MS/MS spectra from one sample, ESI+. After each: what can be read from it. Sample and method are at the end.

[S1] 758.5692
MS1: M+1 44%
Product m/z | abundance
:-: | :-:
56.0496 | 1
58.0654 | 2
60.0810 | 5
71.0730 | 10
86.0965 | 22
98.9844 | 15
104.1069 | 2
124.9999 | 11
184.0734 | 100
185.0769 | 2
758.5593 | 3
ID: Level 3: PC 34:2 | C42H80NO8P | [M+H]+. Retention 491 s. Energy setting: 53.
Peak assignments: 60.0810 C3H10N+; 86.0965 C5H12N+; 98.9844 H4O4P+; 124.9999 C2H6O4P+; 184.0734 C5H15NO4P+

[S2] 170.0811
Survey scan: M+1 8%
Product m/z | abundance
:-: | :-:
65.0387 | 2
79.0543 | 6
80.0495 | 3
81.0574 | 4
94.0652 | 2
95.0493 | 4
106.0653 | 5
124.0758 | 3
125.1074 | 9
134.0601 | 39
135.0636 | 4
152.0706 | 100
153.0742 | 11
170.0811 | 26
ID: C8H11NO3, seen as [M+H]+. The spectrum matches pyridoxine, Oc1c(C)ncc(CO)c1CO (MSI level 2). Compound class: Organoheterocyclic compounds / Pyridines and derivatives. Retention 483 s. Energy setting: 53.
Peak assignments: 79.0543 C6H7+; 80.0495 C5H6N+; 94.0652 C6H8N+; 95.0493 C6H7O+; 106.0653 C7H8N+; 124.0758 C7H10NO+; 134.0601 C8H8NO+; 152.0706 C8H10NO2+; 170.0811 precursor

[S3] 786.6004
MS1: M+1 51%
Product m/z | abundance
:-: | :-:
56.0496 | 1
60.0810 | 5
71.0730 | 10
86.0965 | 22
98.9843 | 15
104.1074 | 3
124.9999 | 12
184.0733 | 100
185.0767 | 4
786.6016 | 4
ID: [M+H]+ of PC 36:2, C44H84NO8P (rule-based lipid annotation). Sum composition; the individual chains are not resolved. Retention 486 s. Energy setting: 53.
Peak assignments: 60.0810 C3H10N+; 86.0965 C5H12N+; 98.9843 H4O4P+; 124.9999 C2H6O4P+; 184.0733 C5H15NO4P+; 786.6016 precursor

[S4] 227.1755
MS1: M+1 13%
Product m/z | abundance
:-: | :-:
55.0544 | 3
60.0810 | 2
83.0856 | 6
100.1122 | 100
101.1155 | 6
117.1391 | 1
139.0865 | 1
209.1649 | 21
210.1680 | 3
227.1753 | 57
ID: Ion formula C12H23N2O2+; adduct and structure open. Estimated probability 1.00. Retention 476 s. Energy setting: 53.
Peak assignments: 83.0856 C6H11+; 100.1122 C6H14N+; 209.1649 C12H21N2O+; 227.1753 precursor

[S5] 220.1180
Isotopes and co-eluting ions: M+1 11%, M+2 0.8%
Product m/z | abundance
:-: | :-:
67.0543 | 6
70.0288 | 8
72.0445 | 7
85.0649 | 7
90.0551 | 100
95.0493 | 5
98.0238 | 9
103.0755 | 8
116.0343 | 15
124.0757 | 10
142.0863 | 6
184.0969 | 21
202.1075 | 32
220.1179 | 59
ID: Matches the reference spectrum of pantothenic acid. Formula C9H17NO5, ion [M+H]+, structure CC(C)(CO)C(O)C(=O)NCCC(=O)O. Belongs to Organic oxygen compounds > Organooxygen compounds. Retention 455 s. Energy setting: 53.
Peak assignments: 67.0543 C5H7+; 70.0288 C3H4NO+; 72.0445 C3H6NO+; 85.0649 C5H9O+; 90.0551 C3H8NO2+; 95.0493 C6H7O+; 98.0238 C4H4NO2+; 103.0755 C5H11O2+ from *C(O)C(C)(C)CO; 116.0343 C4H6NO3+ from *C(=O)NCCC(=O)O; 124.0757 C7H10NO+; 142.0863 C7H12NO2+; 184.0969 C9H14NO3+; 202.1075 C9H16NO4+; 220.1179 precursor

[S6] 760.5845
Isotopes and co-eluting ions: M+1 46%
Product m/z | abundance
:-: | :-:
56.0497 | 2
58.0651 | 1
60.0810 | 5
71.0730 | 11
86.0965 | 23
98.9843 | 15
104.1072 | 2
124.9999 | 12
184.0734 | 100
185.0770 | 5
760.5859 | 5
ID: phosphatidylcholine; PC 34:1; C42H82NO8P; [M+H]+. Only the total of carbons and double bonds is known. Retention 470 s. Energy setting: 53.
Peak assignments: 60.0810 C3H10N+; 86.0965 C5H12N+; 98.9843 H4O4P+; 124.9999 C2H6O4P+; 184.0734 C5H15NO4P+; 760.5859 precursor

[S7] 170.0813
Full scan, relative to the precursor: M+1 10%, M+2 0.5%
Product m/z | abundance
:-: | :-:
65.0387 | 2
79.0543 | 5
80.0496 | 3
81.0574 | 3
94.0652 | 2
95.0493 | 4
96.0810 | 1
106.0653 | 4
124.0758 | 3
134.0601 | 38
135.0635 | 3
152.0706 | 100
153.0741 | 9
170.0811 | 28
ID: [M+H]+, C8H11NO3, Cc1ncc(CO)c(CO)c1O, pyridoxine [level 2] Regioisomers cannot be ruled out by MS2. Class: Organoheterocyclic compounds / Pyridines and derivatives. Retention 454 s. Energy setting: 53.
Peak assignments: 79.0543 C6H7+; 80.0496 C5H6N+; 94.0652 C6H8N+; 95.0493 C6H7O+; 96.0810 C6H10N+; 106.0653 C7H8N+; 124.0758 C7H10NO+; 134.0601 C8H8NO+; 152.0706 C8H10NO2+; 170.0811 precursor

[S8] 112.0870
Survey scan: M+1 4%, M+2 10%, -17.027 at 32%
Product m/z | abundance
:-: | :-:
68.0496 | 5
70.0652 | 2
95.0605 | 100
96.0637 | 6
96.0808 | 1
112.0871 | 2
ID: Ion formula C5H10N3+; adduct and structure open. Estimated probability 1.00. Retention 491 s. Energy setting: 53.
Peak assignments: 68.0496 C4H6N+; 95.0605 C5H7N2+; 112.0871 precursor

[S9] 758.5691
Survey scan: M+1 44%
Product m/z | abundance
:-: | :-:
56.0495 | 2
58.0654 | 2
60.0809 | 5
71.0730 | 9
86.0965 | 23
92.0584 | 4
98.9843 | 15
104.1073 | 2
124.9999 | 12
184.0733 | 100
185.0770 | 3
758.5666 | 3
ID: phosphatidylcholine; PC 34:2; C42H80NO8P; [M+H]+. Sum composition; the individual chains are not resolved. Retention 475 s. Energy setting: 53.
Peak assignments: 60.0809 C3H10N+; 86.0965 C5H12N+; 98.9843 H4O4P+; 124.9999 C2H6O4P+; 184.0733 C5H15NO4P+; 758.5666 precursor

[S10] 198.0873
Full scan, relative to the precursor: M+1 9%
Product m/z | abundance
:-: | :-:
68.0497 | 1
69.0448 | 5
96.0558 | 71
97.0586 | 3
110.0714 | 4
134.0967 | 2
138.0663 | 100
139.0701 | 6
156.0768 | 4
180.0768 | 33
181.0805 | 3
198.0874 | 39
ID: Ion C8H12N3O3+, likely [M+H]+ of C8H11N3O3; structure open. Estimated probability 0.98. Retention 495 s. Energy setting: 53.
Chance of each structure for C8H11N3O3 [M+H]+: 3-(2-acetamido-1H-imidazol-5-yl)propanoic acid, CC(=O)Nc1ncc(CCC(=O)O)[nH]1: 19%; CC(=O)Nc1nc[nH]c1CCC(=O)O (in silico): 3%; none of these: 78%
Peak assignments: 69.0448 C3H5N2+; 96.0558 C4H6N3+; 138.0663 C6H8N3O+; 156.0768 C6H10N3O2+; 180.0768 C8H10N3O2+; 198.0874 precursor

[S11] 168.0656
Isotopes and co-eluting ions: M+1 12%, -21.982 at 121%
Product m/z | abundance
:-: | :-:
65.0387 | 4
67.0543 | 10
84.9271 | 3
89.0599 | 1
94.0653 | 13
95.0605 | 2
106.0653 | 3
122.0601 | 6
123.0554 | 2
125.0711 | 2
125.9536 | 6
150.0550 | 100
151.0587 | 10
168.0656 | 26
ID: Ion C8H10NO3+, likely [M+H]+ of C8H9NO3; structure open. Likely class: Pyridines and derivatives. Estimated probability 0.98. Retention 487 s. Energy setting: 53.
Chance of each structure for C8H9NO3 [M+H]+: Pyridoxal, Cc1ncc(CO)c(C=O)c1O: 15%; none of these: 85%
Peak assignments: 67.0543 C5H7+; 94.0653 C6H8N+; 122.0601 C7H8NO+; 150.0550 C8H8NO2+; 168.0656 precursor

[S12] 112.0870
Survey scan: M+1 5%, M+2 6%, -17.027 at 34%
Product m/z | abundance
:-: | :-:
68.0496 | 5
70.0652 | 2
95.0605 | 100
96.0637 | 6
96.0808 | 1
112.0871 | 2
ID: Ion formula C5H10N3+; adduct and structure open. Estimated probability 1.00. Retention 467 s. Energy setting: 53.
Peak assignments: 68.0496 C4H6N+; 95.0605 C5H7N2+; 112.0871 precursor

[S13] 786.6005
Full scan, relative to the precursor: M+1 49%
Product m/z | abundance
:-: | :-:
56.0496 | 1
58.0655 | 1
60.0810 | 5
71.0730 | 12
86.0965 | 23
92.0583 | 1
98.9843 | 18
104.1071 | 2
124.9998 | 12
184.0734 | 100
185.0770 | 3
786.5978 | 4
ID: phosphatidylcholine; PC 36:2; C44H84NO8P; [M+H]+. Retention 470 s. Energy setting: 53.
Peak assignments: 60.0810 C3H10N+; 86.0965 C5H12N+; 98.9843 H4O4P+; 124.9998 C2H6O4P+; 184.0734 C5H15NO4P+; 786.5978 precursor

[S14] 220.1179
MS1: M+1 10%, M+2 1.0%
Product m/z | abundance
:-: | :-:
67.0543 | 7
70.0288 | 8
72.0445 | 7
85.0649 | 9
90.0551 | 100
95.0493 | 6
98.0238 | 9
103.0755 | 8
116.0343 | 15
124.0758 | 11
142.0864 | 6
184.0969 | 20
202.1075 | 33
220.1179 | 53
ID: [M+H]+ of pantothenic acid (C9H17NO5); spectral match. CC(C)(CO)C(O)C(=O)NCCC(=O)O Regioisomers cannot be ruled out by MS2. Class: Organic oxygen compounds / Organooxygen compounds. Retention 468 s. Energy setting: 53.
Peak assignments: 67.0543 C5H7+; 70.0288 C3H4NO+; 72.0445 C3H6NO+; 85.0649 C5H9O+; 90.0551 C3H8NO2+; 95.0493 C6H7O+; 98.0238 C4H4NO2+; 103.0755 C5H11O2+ from *C(O)C(C)(C)CO; 116.0343 C4H6NO3+ from *C(=O)NCCC(=O)O; 124.0758 C7H10NO+; 142.0864 C7H12NO2+; 184.0969 C9H14NO3+; 202.1075 C9H16NO4+; 220.1179 precursor

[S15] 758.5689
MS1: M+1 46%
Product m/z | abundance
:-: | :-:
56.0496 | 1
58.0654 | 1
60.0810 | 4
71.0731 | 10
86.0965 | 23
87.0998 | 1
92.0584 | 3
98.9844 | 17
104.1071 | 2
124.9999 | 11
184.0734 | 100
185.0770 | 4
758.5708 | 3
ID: Lipid: PC 34:2 (C42H80NO8P, [M+H]+). Sum composition; the individual chains are not resolved. Retention 458 s. Energy setting: 53.
Peak assignments: 86.0965 C5H12N+; 98.9844 H4O4P+; 124.9999 C2H6O4P+; 184.0734 C5H15NO4P+; 758.5708 precursor

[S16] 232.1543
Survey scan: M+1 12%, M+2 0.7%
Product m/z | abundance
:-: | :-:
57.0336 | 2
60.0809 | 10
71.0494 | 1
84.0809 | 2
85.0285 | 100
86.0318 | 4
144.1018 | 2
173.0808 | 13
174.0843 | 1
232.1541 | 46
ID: C11H21NO4, seen as [M+H]+: CAR 4:0. Class: acylcarnitine. Retention 480 s. Energy setting: 53.
Peak assignments: 60.0809 C3H10N+; 71.0494 C4H7O+; 85.0285 C4H5O2+; 144.1018 C7H14NO2+; 173.0808 C8H13O4+; 232.1541 precursor

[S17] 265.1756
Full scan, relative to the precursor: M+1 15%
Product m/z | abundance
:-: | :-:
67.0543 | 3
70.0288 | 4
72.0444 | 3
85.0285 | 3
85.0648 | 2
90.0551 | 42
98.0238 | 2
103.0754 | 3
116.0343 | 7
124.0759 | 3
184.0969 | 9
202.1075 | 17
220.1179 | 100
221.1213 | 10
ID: Ion formula C11H25N2O5+; adduct and structure open. Likely class: Carboxylic acids and derivatives. Estimated probability 0.98. Retention 455 s. Energy setting: 53.
Peak assignments: 90.0551 C3H8NO2+; 116.0343 C4H6NO3+; 184.0969 C9H14NO3+; 202.1075 C9H16NO4+; 220.1179 C9H18NO5+

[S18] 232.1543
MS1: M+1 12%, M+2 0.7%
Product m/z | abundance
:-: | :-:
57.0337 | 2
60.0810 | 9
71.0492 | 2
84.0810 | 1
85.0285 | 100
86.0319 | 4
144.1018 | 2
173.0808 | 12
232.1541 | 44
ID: [M+H]+ of CAR 4:0, C11H21NO4; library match, given at the level the spectrum supports. The spectrum gives chain length, not branching or attachment site. Class: acylcarnitine. Retention 455 s. Energy setting: 53.
Peak assignments: 60.0810 C3H10N+; 71.0492 C4H7O+; 85.0285 C4H5O2+; 144.1018 C7H14NO2+; 173.0808 C8H13O4+; 232.1541 precursor

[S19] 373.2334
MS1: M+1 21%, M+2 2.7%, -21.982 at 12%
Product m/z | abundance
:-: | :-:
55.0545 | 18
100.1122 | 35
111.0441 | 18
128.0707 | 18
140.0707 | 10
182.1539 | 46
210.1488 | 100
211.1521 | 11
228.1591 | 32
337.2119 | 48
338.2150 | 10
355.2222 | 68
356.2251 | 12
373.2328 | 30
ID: Ion formula C18H33N2O6+; adduct and structure open. Estimated probability 0.98. Retention 465 s. Energy setting: 53.
Peak assignments: 55.0545 C4H7+; 100.1122 C6H14N+; 111.0441 C6H7O2+; 128.0707 C6H10NO2+; 140.0707 C7H10NO2+; 182.1539 C11H20NO+; 210.1488 C12H20NO2+; 228.1591 C12H22NO3+; 337.2119 C18H29N2O4+; 355.2222 C18H31N2O5+; 373.2328 precursor

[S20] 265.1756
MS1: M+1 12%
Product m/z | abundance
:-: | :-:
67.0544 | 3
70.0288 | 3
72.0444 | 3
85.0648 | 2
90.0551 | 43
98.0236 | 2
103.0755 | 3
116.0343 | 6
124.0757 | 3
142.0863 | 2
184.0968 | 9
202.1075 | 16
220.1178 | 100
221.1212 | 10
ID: Ion formula C11H25N2O5+; adduct and structure open. Likely class: Carboxylic acids and derivatives. Estimated probability 0.98. Retention 480 s. Energy setting: 53.
Peak assignments: 90.0551 C3H8NO2+; 116.0343 C4H6NO3+; 184.0968 C9H14NO3+; 202.1075 C9H16NO4+; 220.1178 C9H18NO5+

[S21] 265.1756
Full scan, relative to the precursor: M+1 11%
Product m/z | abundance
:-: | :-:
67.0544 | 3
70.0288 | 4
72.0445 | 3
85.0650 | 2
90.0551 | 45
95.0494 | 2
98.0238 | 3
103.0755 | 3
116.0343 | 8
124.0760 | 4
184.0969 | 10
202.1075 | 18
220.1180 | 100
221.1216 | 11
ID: Ion formula C11H25N2O5+; adduct and structure open. Likely class: Carboxylic acids and derivatives. Estimated probability 0.98. Retention 468 s. Energy setting: 53.
Peak assignments: 90.0551 C3H8NO2+; 116.0343 C4H6NO3+; 184.0969 C9H14NO3+; 202.1075 C9H16NO4+; 220.1180 C9H18NO5+

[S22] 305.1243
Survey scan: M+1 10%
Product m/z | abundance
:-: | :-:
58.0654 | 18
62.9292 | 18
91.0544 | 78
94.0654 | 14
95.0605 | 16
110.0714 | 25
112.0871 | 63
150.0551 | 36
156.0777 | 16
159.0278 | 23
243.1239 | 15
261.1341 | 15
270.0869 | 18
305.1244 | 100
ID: Ion C14H17N4O4+, likely [M+H]+ of C14H16N4O4; structure open. Likely class: Carboxylic acids and derivatives. Estimated probability 0.87. Retention 464 s. Energy setting: 53.
Chance of each structure for C14H16N4O4 [M+H]+: Cc1ncc(CO)c(C2NC(C(=O)O)Cc3[nH]cnc32)c1O: 30%; Cc1ncc(CO)c(C=NC(Cc2cnc[nH]2)C(=O)O)c1O: 11%; Histamine-betaxanthin, O=C(O)C1=CC(=CC=NCCc2cnc[nH]2)CC(C(=O)O)N1: 5%; none of these: 54%
Peak assignments: 58.0654 C3H8N+; 91.0544 C7H7+; 94.0654 C6H8N+; 95.0605 C5H7N2+; 110.0714 C5H8N3+; 112.0871 C5H10N3+; 150.0551 C8H8NO2+; 156.0777 C6H10N3O2+; 159.0278 C4H5N3O4+•; 243.1239 C13H15N4O+; 261.1341 C13H17N4O2+; 270.0869 C14H12N3O3+; 305.1244 precursor

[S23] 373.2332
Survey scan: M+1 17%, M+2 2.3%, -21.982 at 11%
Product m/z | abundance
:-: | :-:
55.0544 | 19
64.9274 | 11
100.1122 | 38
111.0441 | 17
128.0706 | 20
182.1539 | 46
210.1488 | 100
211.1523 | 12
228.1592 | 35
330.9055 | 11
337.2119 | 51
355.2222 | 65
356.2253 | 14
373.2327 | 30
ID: Ion formula C18H33N2O6+; adduct and structure open. Estimated probability 0.98. Retention 493 s. Energy setting: 53.
Peak assignments: 55.0544 C4H7+; 100.1122 C6H14N+; 111.0441 C6H7O2+; 128.0706 C6H10NO2+; 182.1539 C11H20NO+; 210.1488 C12H20NO2+; 228.1592 C12H22NO3+; 337.2119 C18H29N2O4+; 355.2222 C18H31N2O5+; 373.2327 precursor

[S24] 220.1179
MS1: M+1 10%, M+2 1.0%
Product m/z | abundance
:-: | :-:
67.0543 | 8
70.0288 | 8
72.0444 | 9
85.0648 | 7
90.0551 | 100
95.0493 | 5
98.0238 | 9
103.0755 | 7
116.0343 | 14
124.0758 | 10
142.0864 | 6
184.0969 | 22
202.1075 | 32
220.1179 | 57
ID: Putatively pantothenic acid (C9H17NO5, [M+H]+): CC(C)(CO)C(O)C(=O)NCCC(=O)O. (Organic oxygen compounds > Organooxygen compounds) Possibly an in-source product of S20. Retention 480 s. Energy setting: 53.
Peak assignments: 67.0543 C5H7+; 70.0288 C3H4NO+; 72.0444 C3H6NO+; 85.0648 C5H9O+; 90.0551 C3H8NO2+; 95.0493 C6H7O+; 98.0238 C4H4NO2+; 103.0755 C5H11O2+ from *C(O)C(C)(C)CO; 116.0343 C4H6NO3+ from *C(=O)NCCC(=O)O; 124.0758 C7H10NO+; 142.0864 C7H12NO2+; 184.0969 C9H14NO3+; 202.1075 C9H16NO4+; 220.1179 precursor

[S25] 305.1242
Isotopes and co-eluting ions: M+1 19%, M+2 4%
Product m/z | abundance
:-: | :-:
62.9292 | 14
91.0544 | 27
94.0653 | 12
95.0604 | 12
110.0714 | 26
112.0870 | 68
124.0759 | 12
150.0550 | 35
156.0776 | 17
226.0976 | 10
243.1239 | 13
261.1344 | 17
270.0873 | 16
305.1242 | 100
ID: Ion C14H17N4O4+, likely [M+H]+ of C14H16N4O4; structure open. Likely class: Carboxylic acids and derivatives. Estimated probability 0.88. Retention 489 s. Energy setting: 53.
Chance of each structure for C14H16N4O4 [M+H]+: Cc1ncc(CO)c(C2NC(C(=O)O)Cc3[nH]cnc32)c1O: 30%; Cc1ncc(CO)c(C=NC(Cc2cnc[nH]2)C(=O)O)c1O: 11%; Histamine-betaxanthin, O=C(O)C1=CC(=CC=NCCc2cnc[nH]2)CC(C(=O)O)N1: 5%; none of these: 54%
Peak assignments: 91.0544 C7H7+; 94.0653 C6H8N+; 95.0604 C5H7N2+; 110.0714 C5H8N3+; 112.0870 C5H10N3+; 124.0759 C7H10NO+; 150.0550 C8H8NO2+; 156.0776 C6H10N3O2+; 226.0976 C13H12N3O+; 243.1239 C13H15N4O+; 261.1344 C13H17N4O2+; 270.0873 C14H12N3O3+; 305.1242 precursor

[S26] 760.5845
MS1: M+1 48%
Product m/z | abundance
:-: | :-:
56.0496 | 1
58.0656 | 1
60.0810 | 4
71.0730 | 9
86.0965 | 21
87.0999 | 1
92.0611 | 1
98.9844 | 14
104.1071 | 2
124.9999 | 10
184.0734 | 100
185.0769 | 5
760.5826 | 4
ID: Fragments are those of a phosphatidylcholine. Mass fits PC 34:1, C42H82NO8P, as [M+H]+. Retention 486 s. Energy setting: 53.
Peak assignments: 86.0965 C5H12N+; 98.9844 H4O4P+; 124.9999 C2H6O4P+; 184.0734 C5H15NO4P+; 760.5826 precursor

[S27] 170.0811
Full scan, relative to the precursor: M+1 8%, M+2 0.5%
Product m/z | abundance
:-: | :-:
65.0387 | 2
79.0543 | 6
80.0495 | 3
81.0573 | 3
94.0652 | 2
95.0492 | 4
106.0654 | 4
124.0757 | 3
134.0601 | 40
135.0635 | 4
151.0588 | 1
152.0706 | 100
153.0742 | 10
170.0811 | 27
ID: [M+H]+, C8H11NO3, Cc1ncc(CO)c(CO)c1O, pyridoxine [level 2] Isomers are not excluded. (Pyridines and derivatives). Retention 475 s. Energy setting: 53.
Peak assignments: 79.0543 C6H7+; 80.0495 C5H6N+; 94.0652 C6H8N+; 95.0492 C6H7O+; 106.0654 C7H8N+; 124.0757 C7H10NO+; 134.0601 C8H8NO+; 152.0706 C8H10NO2+; 170.0811 precursor

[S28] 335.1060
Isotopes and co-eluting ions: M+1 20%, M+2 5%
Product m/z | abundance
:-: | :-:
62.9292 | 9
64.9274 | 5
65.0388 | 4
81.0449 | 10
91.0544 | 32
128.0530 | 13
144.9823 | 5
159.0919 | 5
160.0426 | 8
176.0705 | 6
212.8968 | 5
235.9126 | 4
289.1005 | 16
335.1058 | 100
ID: [M+H]+ of C16H18N2O4S: Penicillin G, CC1(C)SC2C(NC(=O)Cc3ccccc3)C(=O)N2C1C(=O)O, or an isomer much like it. Estimated probability 0.93. Retention 481 s. Energy setting: 53.
Chance of each structure for C16H18N2O4S [M+H]+: Penicillin G, CC1(C)SC2C(NC(=O)Cc3ccccc3)C(=O)N2C1C(=O)O: 48%; benzylpenillic acid, CC1(C)SC2C(C(=O)O)N=C(Cc3ccccc3)N2C1C(=O)O: 28%; benzylpenicillenic acid, CC(C)(S)C(NC=C1N=C(Cc2ccccc2)OC1=O)C(=O)O: 10%; CC1(C)SC(C2N=C(Cc3ccccc3)OC2=O)NC1C(=O)O: 5%; none of these: 9%
Peak assignments: 65.0388 C5H5+; 81.0449 C4H5N2+; 91.0544 C7H7+; 128.0530 C6H10NS+; 144.9823 C4H3NO3S+•; 159.0919 C10H11N2+; 160.0426 C6H10NO2S+; 176.0705 C10H10NO2+; 289.1005 C15H17N2O2S+; 335.1058 precursor

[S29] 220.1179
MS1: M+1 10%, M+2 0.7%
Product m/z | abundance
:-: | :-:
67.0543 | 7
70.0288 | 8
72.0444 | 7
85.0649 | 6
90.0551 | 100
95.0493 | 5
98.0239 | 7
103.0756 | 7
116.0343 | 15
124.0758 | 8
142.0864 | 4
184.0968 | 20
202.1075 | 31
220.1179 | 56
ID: Neutral formula C9H17NO5 ([M+H]+); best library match pantothenic acid, SMILES C(O)(C(=O)NCCC(=O)O)C(C)(C)CO. Compound class: Organic oxygen compounds / Organooxygen compounds. Retention 492 s. Energy setting: 53.
Peak assignments: 67.0543 C5H7+; 70.0288 C3H4NO+; 72.0444 C3H6NO+; 85.0649 C5H9O+; 90.0551 C3H8NO2+; 95.0493 C6H7O+; 98.0239 C4H4NO2+; 103.0756 C5H11O2+ from *C(O)C(C)(C)CO; 116.0343 C4H6NO3+ from *C(=O)NCCC(=O)O; 124.0758 C7H10NO+; 142.0864 C7H12NO2+; 184.0968 C9H14NO3+; 202.1075 C9H16NO4+; 220.1179 precursor

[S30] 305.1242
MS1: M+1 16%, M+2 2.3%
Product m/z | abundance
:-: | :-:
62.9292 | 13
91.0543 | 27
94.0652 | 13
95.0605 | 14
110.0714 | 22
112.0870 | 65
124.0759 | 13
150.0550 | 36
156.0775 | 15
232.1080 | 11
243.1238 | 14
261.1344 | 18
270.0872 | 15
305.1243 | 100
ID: Ion C14H17N4O4+, likely [M+H]+ of C14H16N4O4; structure open. Likely class: Carboxylic acids and derivatives. Estimated probability 0.88. Retention 489 s. Energy setting: 53.
Chance of each structure for C14H16N4O4 [M+H]+: Cc1ncc(CO)c(C2NC(C(=O)O)Cc3[nH]cnc32)c1O: 30%; Cc1ncc(CO)c(C=NC(Cc2cnc[nH]2)C(=O)O)c1O: 11%; Histamine-betaxanthin, O=C(O)C1=CC(=CC=NCCc2cnc[nH]2)CC(C(=O)O)N1: 5%; none of these: 54%
Peak assignments: 91.0543 C7H7+; 94.0652 C6H8N+; 95.0605 C5H7N2+; 110.0714 C5H8N3+; 112.0870 C5H10N3+; 124.0759 C7H10NO+; 150.0550 C8H8NO2+; 156.0775 C6H10N3O2+; 232.1080 C12H14N3O2+; 243.1238 C13H15N4O+; 261.1344 C13H17N4O2+; 270.0872 C14H12N3O3+; 305.1243 precursor

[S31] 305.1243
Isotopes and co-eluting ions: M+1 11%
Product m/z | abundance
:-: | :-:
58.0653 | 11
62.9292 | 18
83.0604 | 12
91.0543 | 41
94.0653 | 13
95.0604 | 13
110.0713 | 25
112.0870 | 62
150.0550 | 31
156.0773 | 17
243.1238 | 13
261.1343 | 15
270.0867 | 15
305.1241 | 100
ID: Ion C14H17N4O4+, likely [M+H]+ of C14H16N4O4; structure open. Likely class: Carboxylic acids and derivatives. Estimated probability 0.88. Retention 477 s. Energy setting: 53.
Chance of each structure for C14H16N4O4 [M+H]+: Cc1ncc(CO)c(C2NC(C(=O)O)Cc3[nH]cnc32)c1O: 30%; Cc1ncc(CO)c(C=NC(Cc2cnc[nH]2)C(=O)O)c1O: 11%; Histamine-betaxanthin, O=C(O)C1=CC(=CC=NCCc2cnc[nH]2)CC(C(=O)O)N1: 5%; none of these: 54%
Peak assignments: 58.0653 C3H8N+; 83.0604 C4H7N2+; 91.0543 C7H7+; 94.0653 C6H8N+; 95.0604 C5H7N2+; 110.0713 C5H8N3+; 112.0870 C5H10N3+; 150.0550 C8H8NO2+; 156.0773 C6H10N3O2+; 243.1238 C13H15N4O+; 261.1343 C13H17N4O2+; 270.0867 C14H12N3O3+; 305.1241 precursor

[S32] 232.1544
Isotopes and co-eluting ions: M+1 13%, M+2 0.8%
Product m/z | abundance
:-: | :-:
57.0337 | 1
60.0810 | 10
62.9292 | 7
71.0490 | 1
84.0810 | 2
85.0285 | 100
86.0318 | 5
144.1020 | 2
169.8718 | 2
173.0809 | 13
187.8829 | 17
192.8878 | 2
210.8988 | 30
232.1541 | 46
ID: Fragments are those of a acylcarnitine. Mass fits CAR 4:0, C11H21NO4, as [M+H]+. Branching and the place of the chain on the backbone are not determined. Retention 492 s. Energy setting: 53.
Peak assignments: 60.0810 C3H10N+; 85.0285 C4H5O2+; 173.0809 C8H13O4+; 232.1541 precursor

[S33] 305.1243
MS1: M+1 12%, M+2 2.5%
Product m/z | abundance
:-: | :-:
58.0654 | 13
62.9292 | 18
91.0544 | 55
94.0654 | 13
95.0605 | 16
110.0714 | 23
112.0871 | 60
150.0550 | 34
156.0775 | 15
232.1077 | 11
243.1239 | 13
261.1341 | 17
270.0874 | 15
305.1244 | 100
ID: Ion C14H17N4O4+, likely [M+H]+ of C14H16N4O4; structure open. Likely class: Carboxylic acids and derivatives. Estimated probability 0.88. Retention 473 s. Energy setting: 53.
Chance of each structure for C14H16N4O4 [M+H]+: Cc1ncc(CO)c(C2NC(C(=O)O)Cc3[nH]cnc32)c1O: 30%; Cc1ncc(CO)c(C=NC(Cc2cnc[nH]2)C(=O)O)c1O: 11%; Histamine-betaxanthin, O=C(O)C1=CC(=CC=NCCc2cnc[nH]2)CC(C(=O)O)N1: 5%; none of these: 54%
Peak assignments: 58.0654 C3H8N+; 91.0544 C7H7+; 94.0654 C6H8N+; 95.0605 C5H7N2+; 110.0714 C5H8N3+; 112.0871 C5H10N3+; 150.0550 C8H8NO2+; 156.0775 C6H10N3O2+; 232.1077 C12H14N3O2+; 243.1239 C13H15N4O+; 261.1341 C13H17N4O2+; 270.0874 C14H12N3O3+; 305.1244 precursor

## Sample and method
MS platform: Thermo Q Exactive Orbitrap
Study design: Ovarian cancer cell lines OVCAR-5 and CaOV3 and their carboplatin-resistant derivatives were compared by untargeted metabolomics to find features of chemoresistance. Media-only controls, extraction blanks and pooled QCs were also run.
Sample metadata: run type: pooled QC; method: MS/MS positive mode; material: Cultured cells; chromatography: HILIC; SeQuant ZIC-pHILIC (150 x 4.2 mm, 5 um)
Study: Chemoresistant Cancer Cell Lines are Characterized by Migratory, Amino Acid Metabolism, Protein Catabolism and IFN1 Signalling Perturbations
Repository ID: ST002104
